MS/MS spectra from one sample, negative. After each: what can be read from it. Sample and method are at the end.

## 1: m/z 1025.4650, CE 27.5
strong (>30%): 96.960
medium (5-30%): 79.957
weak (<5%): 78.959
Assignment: Unassigned.

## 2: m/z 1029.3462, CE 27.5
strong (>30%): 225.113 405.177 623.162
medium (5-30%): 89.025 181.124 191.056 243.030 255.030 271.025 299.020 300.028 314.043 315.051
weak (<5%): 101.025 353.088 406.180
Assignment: Not annotated.

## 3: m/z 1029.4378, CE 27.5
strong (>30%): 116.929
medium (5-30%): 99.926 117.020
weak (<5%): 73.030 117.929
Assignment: No annotation.

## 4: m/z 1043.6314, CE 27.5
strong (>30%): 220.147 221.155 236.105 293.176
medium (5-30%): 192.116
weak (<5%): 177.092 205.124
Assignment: Not annotated.

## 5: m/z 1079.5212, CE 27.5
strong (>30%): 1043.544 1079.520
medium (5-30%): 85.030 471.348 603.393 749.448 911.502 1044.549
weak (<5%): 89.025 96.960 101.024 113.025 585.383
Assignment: Ion C52H84ClO21-, likely [M+Cl]- of C52H84O21; structure open. Class: Prenol lipids.
Fragment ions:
  85.030: C4H5O2-
  101.024: C4H5O3-
  113.025: C5H5O3-
  471.348: C30H47O4-
  603.393: C35H55O8-
  1043.544: C52H83O21- (loss of HCl)
  1079.520: precursor
Ranked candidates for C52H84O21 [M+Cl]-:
  Jujuboside B, CC(C)=CC1CC(C)(O)C2C3CCC4C5(C)CCC(OC6OCC(O)C(OC7OC(CO)C(O)C(O)C7OC7OCC(O)C(O)C7O)C6OC6OC(C)C(O)C(O)C6O)C(C)(C)C5CCC4(C)C34COC2(C4)O1 (0.17)
  CC1OC(OC2C(O)C(CO)OC(OC3COC(OC4CCC5(C)C(CCC6(C)C5CCC57OCC8(CCC(C)(C=O)CC85)C(O)CC67C)C4(C)C)C(O)C3O)C2OC2OCC(O)C(O)C2O)C(O)C(O)C1O (0.15)
  not listed (0.68)

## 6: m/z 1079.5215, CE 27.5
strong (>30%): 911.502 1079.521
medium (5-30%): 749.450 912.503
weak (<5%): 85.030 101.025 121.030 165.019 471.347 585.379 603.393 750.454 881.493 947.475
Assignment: Ion C52H84ClO21-, likely [M+Cl]- of C52H84O21; structure open.
Fragment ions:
  85.030: C4H5O2-
  101.025: C4H5O3-
  165.019: C8H5O4-
  749.450: C41H65O12-
  881.493: C46H73O16- (loss of C6H11ClO5)
  1079.521: precursor
Ranked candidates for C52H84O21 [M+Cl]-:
  Jujuboside B, CC(C)=CC1CC(C)(O)C2C3CCC4C5(C)CCC(OC6OCC(O)C(OC7OC(CO)C(O)C(O)C7OC7OCC(O)C(O)C7O)C6OC6OC(C)C(O)C(O)C6O)C(C)(C)C5CCC4(C)C34COC2(C4)O1 (0.16)
  not listed (0.84)

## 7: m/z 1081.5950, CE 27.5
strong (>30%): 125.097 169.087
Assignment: Unknown.

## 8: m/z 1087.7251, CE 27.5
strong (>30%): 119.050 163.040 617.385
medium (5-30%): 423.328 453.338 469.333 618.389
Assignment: No annotation.

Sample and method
Species named by the depositors: Ilex latifolia
MS platform: Q Exactive
Project: Reference metabolome of Ilex latifolia, several tissues, redundant spectra removed
